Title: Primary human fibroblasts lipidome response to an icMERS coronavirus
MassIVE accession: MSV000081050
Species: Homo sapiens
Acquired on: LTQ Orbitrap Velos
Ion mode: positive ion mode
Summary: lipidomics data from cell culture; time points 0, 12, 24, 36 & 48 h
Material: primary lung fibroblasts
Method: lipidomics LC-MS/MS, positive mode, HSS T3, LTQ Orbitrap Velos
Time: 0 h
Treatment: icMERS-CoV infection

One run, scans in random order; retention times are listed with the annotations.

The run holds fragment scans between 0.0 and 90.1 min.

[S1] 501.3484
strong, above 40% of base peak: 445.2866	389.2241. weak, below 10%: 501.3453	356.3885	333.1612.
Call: Likely formula C31H49O3P ([M+H]+, ion C31H50O3P+). Class: Benzene and substituted derivatives. Estimated probability 0.97. Eluted at 43.70 min.
Annotated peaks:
- m/z 333.1612 C19H26O3P+
- m/z 389.2241 C23H34O3P+
- m/z 445.2866 C27H42O3P+ (loss of C4H8)
- m/z 501.3453 C31H50O3P+ (precursor)

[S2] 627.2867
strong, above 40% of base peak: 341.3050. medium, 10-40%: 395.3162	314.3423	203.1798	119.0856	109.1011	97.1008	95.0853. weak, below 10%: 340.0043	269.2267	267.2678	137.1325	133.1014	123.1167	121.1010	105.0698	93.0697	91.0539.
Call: Formula C27H46O16 ([M+H]+), rings plus double bonds: 5. No structure assigned. Eluted at 50.38 min.
Annotated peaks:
- m/z 91.0539 C7H7+
- m/z 93.0697 C7H9+
- m/z 95.0853 C7H11+
- m/z 97.1008 C7H13+
- m/z 105.0698 C8H9+
- m/z 109.1011 C8H13+
- m/z 119.0856 C9H11+
- m/z 121.1010 C9H13+
- m/z 123.1167 C9H15+
- m/z 133.1014 C10H13+
- m/z 137.1325 C10H17+
- m/z 203.1798 C15H23+
- m/z 267.2678 C18H35O+
- m/z 269.2267 C20H29+
- m/z 341.3050 C21H41O3+

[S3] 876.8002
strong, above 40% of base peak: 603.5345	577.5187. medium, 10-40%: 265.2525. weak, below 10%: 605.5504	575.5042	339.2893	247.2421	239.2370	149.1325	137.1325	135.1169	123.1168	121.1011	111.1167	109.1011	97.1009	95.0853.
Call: [M+NH4]+ of TG 52:2, C55H102O6 (rule-based lipid annotation). Eluted at 71.35 min.
Annotated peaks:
- m/z 95.0853 C7H11+
- m/z 97.1009 C7H13+
- m/z 109.1011 C8H13+
- m/z 121.1011 C9H13+
- m/z 123.1168 C9H15+
- m/z 135.1169 C10H15+
- m/z 239.2370 C16H31O+
- m/z 247.2421 C18H31+
- m/z 265.2525 C18H33O+
- m/z 575.5042 C37H67O4+
- m/z 577.5187 C37H69O4+
- m/z 603.5345 C39H71O4+
- m/z 605.5504 C39H73O4+

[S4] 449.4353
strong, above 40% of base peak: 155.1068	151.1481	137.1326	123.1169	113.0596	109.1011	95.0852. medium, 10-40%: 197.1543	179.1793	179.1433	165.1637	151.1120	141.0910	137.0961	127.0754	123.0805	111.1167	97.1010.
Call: Formula only (level 4): ion C30H57O2+; adduct uncertain. Eluted at 53.82 min.
Annotated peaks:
- m/z 95.0852 C7H11+
- m/z 97.1010 C7H13+
- m/z 109.1011 C8H13+
- m/z 111.1167 C8H15+
- m/z 113.0596 C6H9O2+
- m/z 123.0805 C8H11O+
- m/z 123.1169 C9H15+
- m/z 127.0754 C7H11O2+
- m/z 137.0961 C9H13O+
- m/z 137.1326 C10H17+
- m/z 141.0910 C8H13O2+
- m/z 151.1120 C10H15O+
- m/z 151.1481 C11H19+
- m/z 155.1068 C9H15O2+
- m/z 165.1637 C12H21+
- m/z 179.1433 C12H19O+
- m/z 179.1793 C13H23+
- m/z 197.1543 C12H21O2+

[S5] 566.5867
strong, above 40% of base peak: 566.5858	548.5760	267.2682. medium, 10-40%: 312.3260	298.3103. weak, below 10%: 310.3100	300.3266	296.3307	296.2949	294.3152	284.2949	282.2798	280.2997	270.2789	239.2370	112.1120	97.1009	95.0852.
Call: Likely formula C37H75NO2 ([M+H]+, ion C37H76NO2+). Estimated probability 0.91. Eluted at 62.77 min.
Annotated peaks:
- m/z 267.2682 C18H35O+
- m/z 280.2997 C19H38N+
- m/z 282.2798 C18H36NO+
- m/z 284.2949 C18H38NO+
- m/z 294.3152 C20H40N+
- m/z 296.2949 C19H38NO+
- m/z 296.3307 C20H42N+
- m/z 298.3103 C19H40NO+
- m/z 300.3266 C19H42NO+
- m/z 310.3100 C20H40NO+
- m/z 312.3260 C20H42NO+
- m/z 548.5760 C37H74NO+ (loss of H2O)
- m/z 566.5858 C37H76NO2+ (precursor)

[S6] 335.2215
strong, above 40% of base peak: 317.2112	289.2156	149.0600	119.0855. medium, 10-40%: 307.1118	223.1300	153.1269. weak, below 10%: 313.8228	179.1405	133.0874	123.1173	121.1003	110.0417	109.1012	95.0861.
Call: Likely formula C20H30O4 ([M+H]+, ion C20H31O4+). Estimated probability 0.90. Eluted at 11.72 min.
Annotated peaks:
- m/z 95.0861 C7H11+
- m/z 109.1012 C8H13+
- m/z 119.0855 C9H11+
- m/z 121.1003 C9H13+
- m/z 123.1173 C9H15+
- m/z 149.0600 C9H9O2+
- m/z 153.1269 C10H17O+
- m/z 289.2156 C19H29O2+ (loss of CH2O2)
- m/z 317.2112 C20H29O3+ (loss of H2O)

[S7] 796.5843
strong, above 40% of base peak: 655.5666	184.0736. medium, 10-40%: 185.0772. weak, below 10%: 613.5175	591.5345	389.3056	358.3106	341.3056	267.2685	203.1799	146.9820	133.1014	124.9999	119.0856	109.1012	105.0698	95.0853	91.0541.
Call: Ion formula C45H83NO8P+; adduct and structure open. Estimated probability 0.99. Eluted at 58.84 min.
Annotated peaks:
- m/z 95.0853 C7H11+
- m/z 109.1012 C8H13+
- m/z 119.0856 C9H11+
- m/z 184.0736 C5H15NO4P+
- m/z 203.1799 C15H23+
- m/z 341.3056 C21H41O3+
- m/z 613.5175 C40H69O4+
- m/z 655.5666 C43H75O4+

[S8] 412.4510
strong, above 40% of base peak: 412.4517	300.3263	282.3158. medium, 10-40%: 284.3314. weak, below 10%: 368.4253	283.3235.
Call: Likely formula C27H58NO ([M]+, ion C27H58NO+). Estimated probability 0.92. Eluted at 66.84 min.
Annotated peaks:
- m/z 282.3158 C19H40N+
- m/z 284.3314 C19H42N+
- m/z 300.3263 C19H42NO+
- m/z 412.4517 C27H58NO+ (precursor)

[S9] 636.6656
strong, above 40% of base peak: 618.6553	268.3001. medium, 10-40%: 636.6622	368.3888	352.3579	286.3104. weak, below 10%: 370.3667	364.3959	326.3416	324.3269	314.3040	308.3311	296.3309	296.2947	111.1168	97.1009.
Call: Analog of Cer 42:0;O2; mass difference -15.9949, -O. 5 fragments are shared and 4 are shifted. That gives C42H85NO2 ([M+H]+). Treat the relationship as a lead only. Eluted at 67.03 min.
Annotated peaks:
- m/z 97.1009 C7H13+
- m/z 111.1168 C8H15+
- m/z 268.3001 C18H38N+
- m/z 286.3104 C18H40NO+
- m/z 296.3309 C20H42N+
- m/z 368.3888 C24H50NO+
- m/z 618.6553 C42H84NO+ (loss of H2O)
- m/z 636.6622 C42H86NO2+ (precursor)

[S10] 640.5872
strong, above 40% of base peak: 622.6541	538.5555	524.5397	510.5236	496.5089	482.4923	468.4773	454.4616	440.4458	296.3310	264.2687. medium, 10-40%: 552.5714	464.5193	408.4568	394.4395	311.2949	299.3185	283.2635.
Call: Ion formula C39H78NO5+; adduct and structure open. Estimated probability 0.97. Eluted at 63.46 min.
Annotated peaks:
- m/z 264.2687 C18H34N+
- m/z 283.2635 C18H35O2+
- m/z 296.3310 C20H42N+
- m/z 311.2949 C20H39O2+
- m/z 394.4395 C27H56N+
- m/z 408.4568 C28H58N+
- m/z 440.4458 C28H58NO2+
- m/z 454.4616 C29H60NO2+
- m/z 464.5193 C32H66N+
- m/z 468.4773 C30H62NO2+
- m/z 482.4923 C31H64NO2+
- m/z 496.5089 C32H66NO2+
- m/z 510.5236 C33H68NO2+
- m/z 524.5397 C34H70NO2+
- m/z 538.5555 C35H72NO2+
- m/z 552.5714 C36H74NO2+ (loss of C3H4O3)

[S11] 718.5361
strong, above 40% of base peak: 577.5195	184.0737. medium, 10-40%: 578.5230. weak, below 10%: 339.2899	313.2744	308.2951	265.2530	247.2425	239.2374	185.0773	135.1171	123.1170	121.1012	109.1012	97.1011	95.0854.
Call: Ion formula C39H77NO8P+; adduct and structure open. Class: Glycerophospholipids. Estimated probability 1.00. Eluted at 56.29 min.
Annotated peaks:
- m/z 95.0854 C7H11+
- m/z 109.1012 C8H13+
- m/z 184.0737 C5H15NO4P+
- m/z 239.2374 C16H31O+
- m/z 265.2530 C18H33O+
- m/z 577.5195 C37H69O4+

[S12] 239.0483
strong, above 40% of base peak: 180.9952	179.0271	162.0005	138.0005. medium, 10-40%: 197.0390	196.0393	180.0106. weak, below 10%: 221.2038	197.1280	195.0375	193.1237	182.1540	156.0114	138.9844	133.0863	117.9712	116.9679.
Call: C10H11N2O3S+ fits the precursor and fragments; [M+H]+ of C10H10N2O3S. Structure not assigned. Eluted at 87.69 min.
Annotated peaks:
- m/z 138.0005 C6H4NOS+
- m/z 156.0114 C6H6NO2S+ (loss of C4H5NO)
- m/z 179.0271 C8H7N2OS+ (loss of C2H4O2)
- m/z 180.0106 C8H6NO2S+ (loss of C2H5NO)
- m/z 180.9952 C8H5O3S+ (loss of C2H6N2)
- m/z 197.0390 C8H9N2O2S+ (loss of C2H2O)

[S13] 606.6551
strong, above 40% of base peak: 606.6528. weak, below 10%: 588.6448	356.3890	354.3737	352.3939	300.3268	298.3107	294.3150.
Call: Best ion formula, uncertain: C41H84NO+. Estimated probability 0.62. Eluted at 70.61 min.
Annotated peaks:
- m/z 294.3150 C20H40N+
- m/z 298.3107 C19H40NO+
- m/z 300.3268 C19H42NO+
- m/z 352.3939 C24H50N+
- m/z 354.3737 C23H48NO+
- m/z 356.3890 C23H50NO+
- m/z 588.6448 C41H82N+ (loss of H2O)
- m/z 606.6528 C41H84NO+ (precursor)

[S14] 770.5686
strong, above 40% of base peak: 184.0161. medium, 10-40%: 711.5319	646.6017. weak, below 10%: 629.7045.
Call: Ion formula C43H81NO8P+; adduct and structure open. Estimated probability 0.93. Eluted at 53.10 min.
Annotated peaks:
- m/z 184.0161 C7H7NO3P+
- m/z 711.5319 C41H76O7P+ (loss of C2H5NO)

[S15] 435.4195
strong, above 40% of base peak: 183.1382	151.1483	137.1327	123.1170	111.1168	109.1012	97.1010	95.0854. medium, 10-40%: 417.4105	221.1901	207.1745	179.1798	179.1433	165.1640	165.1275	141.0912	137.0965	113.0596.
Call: Ion formula C29H55O2+; adduct and structure open. Estimated probability 0.93. Eluted at 52.25 min.
Annotated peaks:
- m/z 95.0854 C7H11+
- m/z 97.1010 C7H13+
- m/z 109.1012 C8H13+
- m/z 111.1168 C8H15+
- m/z 113.0596 C6H9O2+
- m/z 123.1170 C9H15+
- m/z 137.0965 C9H13O+
- m/z 137.1327 C10H17+
- m/z 141.0912 C8H13O2+
- m/z 151.1483 C11H19+
- m/z 165.1275 C11H17O+
- m/z 165.1640 C12H21+
- m/z 179.1433 C12H19O+
- m/z 179.1798 C13H23+
- m/z 183.1382 C11H19O2+
- m/z 207.1745 C14H23O+
- m/z 221.1901 C15H25O+
- m/z 417.4105 C29H53O+ (loss of H2O)

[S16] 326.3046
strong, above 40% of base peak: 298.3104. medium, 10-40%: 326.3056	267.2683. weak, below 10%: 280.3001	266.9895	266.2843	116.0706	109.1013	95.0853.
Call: Ion formula C20H40NO2+; adduct and structure open. Estimated probability 0.99. Eluted at 21.72 min.
Annotated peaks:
- m/z 116.0706 C5H10NO2+
- m/z 267.2683 C18H35O+ (loss of C2H5NO)
- m/z 298.3104 C19H40NO+ (loss of CO)
- m/z 326.3056 C20H40NO2+ (precursor)

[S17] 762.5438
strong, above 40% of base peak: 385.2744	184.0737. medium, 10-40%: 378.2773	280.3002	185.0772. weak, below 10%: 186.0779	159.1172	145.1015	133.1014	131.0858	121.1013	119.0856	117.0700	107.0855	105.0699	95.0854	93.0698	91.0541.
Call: Level 3: PC O-36:7 | C44H76NO7P | [M+H]+. Eluted at 56.57 min.
Annotated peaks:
- m/z 91.0541 C7H7+
- m/z 93.0698 C7H9+
- m/z 95.0854 C7H11+
- m/z 105.0699 C8H9+
- m/z 107.0855 C8H11+
- m/z 117.0700 C9H9+
- m/z 119.0856 C9H11+
- m/z 121.1013 C9H13+
- m/z 131.0858 C10H11+
- m/z 133.1014 C10H13+
- m/z 145.1015 C11H13+
- m/z 184.0737 C5H15NO4P+
- m/z 280.3002 C19H38N+
- m/z 385.2744 C25H37O3+

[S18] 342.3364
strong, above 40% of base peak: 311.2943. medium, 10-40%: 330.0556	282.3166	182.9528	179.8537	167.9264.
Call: Ion formula C21H44NO2+; adduct and structure open. Estimated probability 0.96. Eluted at 39.34 min.
Annotated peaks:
- m/z 282.3166 C19H40N+ (loss of C2H4O2)
- m/z 311.2943 C20H39O2+ (loss of CH5N)

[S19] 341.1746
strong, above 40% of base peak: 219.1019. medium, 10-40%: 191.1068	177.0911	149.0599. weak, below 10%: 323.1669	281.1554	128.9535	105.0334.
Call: Ion formula C21H25O4+; adduct and structure open. Estimated probability 1.00. Eluted at 10.66 min.
Annotated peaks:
- m/z 105.0334 C7H5O+
- m/z 149.0599 C9H9O2+
- m/z 177.0911 C11H13O2+
- m/z 191.1068 C12H15O2+
- m/z 219.1019 C13H15O3+

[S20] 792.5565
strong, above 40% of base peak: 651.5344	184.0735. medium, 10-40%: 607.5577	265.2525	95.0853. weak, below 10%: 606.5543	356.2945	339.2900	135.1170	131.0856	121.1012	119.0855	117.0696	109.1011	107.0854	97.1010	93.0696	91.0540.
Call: Precursor ion composition C45H79NO8P+; no structure assigned. Eluted at 54.47 min.
Annotated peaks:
- m/z 91.0540 C7H7+
- m/z 93.0696 C7H9+
- m/z 95.0853 C7H11+
- m/z 97.1010 C7H13+
- m/z 107.0854 C8H11+
- m/z 109.1011 C8H13+
- m/z 117.0696 C9H9+
- m/z 119.0855 C9H11+
- m/z 121.1012 C9H13+
- m/z 131.0856 C10H11+
- m/z 135.1170 C10H15+
- m/z 184.0735 C5H15NO4P+
- m/z 265.2525 C18H33O+
- m/z 339.2900 C21H39O3+
- m/z 356.2945 C24H38NO+
- m/z 651.5344 C43H71O4+

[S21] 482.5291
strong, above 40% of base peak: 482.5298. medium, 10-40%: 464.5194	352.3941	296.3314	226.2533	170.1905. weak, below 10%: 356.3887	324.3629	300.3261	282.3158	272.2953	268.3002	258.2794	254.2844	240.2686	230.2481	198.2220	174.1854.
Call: Likely formula C32H67NO ([M+H]+, ion C32H68NO+). Estimated probability 0.95. Eluted at 63.97 min.
Candidates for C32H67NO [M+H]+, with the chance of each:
- CCCCCCCCCCCCCCCCCC[NH+]([O-])CCCCCCCCCCCCCC (in silico) 7%
- N,N-dihexadecylhydroxylamine, CCCCCCCCCCCCCCCCN(O)CCCCCCCCCCCCCCCC 6%
- not listed 87%
Annotated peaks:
- m/z 170.1905 C11H24N+
- m/z 174.1854 C10H24NO+
- m/z 198.2220 C13H28N+
- m/z 226.2533 C15H32N+
- m/z 230.2481 C14H32NO+
- m/z 240.2686 C16H34N+
- m/z 254.2844 C17H36N+
- m/z 258.2794 C16H36NO+
- m/z 268.3002 C18H38N+
- m/z 272.2953 C17H38NO+
- m/z 282.3158 C19H40N+
- m/z 296.3314 C20H42N+
- m/z 300.3261 C19H42NO+
- m/z 324.3629 C22H46N+
- m/z 352.3941 C24H50N+
- m/z 356.3887 C23H50NO+
- m/z 464.5194 C32H66N+ (loss of H2O)
- m/z 482.5298 C32H68NO+ (precursor)

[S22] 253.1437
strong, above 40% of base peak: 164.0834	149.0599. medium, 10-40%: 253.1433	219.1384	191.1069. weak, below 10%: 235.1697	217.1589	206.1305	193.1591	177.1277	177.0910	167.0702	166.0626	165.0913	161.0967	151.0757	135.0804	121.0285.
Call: Likely formula C14H20O4 ([M+H]+, ion C14H21O4+). Estimated probability 0.86. Eluted at 6.85 min.
Annotated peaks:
- m/z 121.0285 C7H5O2+
- m/z 135.0804 C9H11O+
- m/z 149.0599 C9H9O2+
- m/z 151.0757 C9H11O2+
- m/z 161.0967 C11H13O+ (loss of C3H8O3)
- m/z 164.0834 C10H12O2+•
- m/z 165.0913 C10H13O2+ (loss of C4H8O2)
- m/z 167.0702 C9H11O3+ (loss of C5H10O)
- m/z 177.0910 C11H13O2+ (loss of C3H8O2)
- m/z 177.1277 C12H17O+ (loss of C2H4O3)
- m/z 191.1069 C12H15O2+ (loss of C2H6O2)
- m/z 253.1433 C14H21O4+ (precursor)

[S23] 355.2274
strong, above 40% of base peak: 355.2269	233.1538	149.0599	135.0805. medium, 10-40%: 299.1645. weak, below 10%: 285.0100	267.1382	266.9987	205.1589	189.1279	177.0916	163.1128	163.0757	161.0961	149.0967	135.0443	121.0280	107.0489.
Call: Likely formula C23H30O3 ([M+H]+, ion C23H31O3+). Estimated probability 0.98. Eluted at 19.38 min.
Annotated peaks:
- m/z 107.0489 C7H7O+
- m/z 135.0443 C8H7O2+
- m/z 135.0805 C9H11O+
- m/z 149.0599 C9H9O2+
- m/z 149.0967 C10H13O+
- m/z 161.0961 C11H13O+
- m/z 163.0757 C10H11O2+
- m/z 177.0916 C11H13O2+
- m/z 189.1279 C13H17O+
- m/z 233.1538 C15H21O2+
- m/z 267.1382 C18H19O2+ (loss of C5H12O)
- m/z 299.1645 C19H23O3+ (loss of C4H8)
- m/z 355.2269 C23H31O3+ (precursor)

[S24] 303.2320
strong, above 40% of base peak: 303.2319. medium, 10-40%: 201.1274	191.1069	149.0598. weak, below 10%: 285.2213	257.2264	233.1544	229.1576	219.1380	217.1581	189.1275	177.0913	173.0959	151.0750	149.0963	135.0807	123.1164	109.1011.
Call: Ion formula C20H31O2+; adduct and structure open. Estimated probability 0.99. Eluted at 23.20 min.
Annotated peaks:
- m/z 109.1011 C8H13+
- m/z 123.1164 C9H15+
- m/z 135.0807 C9H11O+
- m/z 149.0598 C9H9O2+
- m/z 149.0963 C10H13O+
- m/z 151.0750 C9H11O2+
- m/z 173.0959 C12H13O+
- m/z 177.0913 C11H13O2+
- m/z 189.1275 C13H17O+
- m/z 191.1069 C12H15O2+
- m/z 201.1274 C14H17O+
- m/z 217.1581 C15H21O+ (loss of C5H10O)
- m/z 219.1380 C14H19O2+ (loss of C6H12)
- m/z 229.1576 C16H21O+ (loss of C4H10O)
- m/z 233.1544 C15H21O2+ (loss of C5H10)
- m/z 257.2264 C19H29+ (loss of CH2O2)
- m/z 285.2213 C20H29O+ (loss of H2O)
- m/z 303.2319 C20H31O2+ (precursor)

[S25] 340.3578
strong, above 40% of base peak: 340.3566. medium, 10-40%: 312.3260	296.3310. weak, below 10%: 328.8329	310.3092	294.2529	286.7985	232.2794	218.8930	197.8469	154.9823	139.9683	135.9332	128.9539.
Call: Ion formula C22H46NO+; adduct and structure open. Estimated probability 0.98. Eluted at 35.33 min.
Annotated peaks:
- m/z 296.3310 C20H42N+ (loss of C2H4O)
- m/z 310.3092 C20H40NO+ (loss of C2H6)
- m/z 312.3260 C20H42NO+ (loss of C2H4)
- m/z 340.3566 C22H46NO+ (precursor)
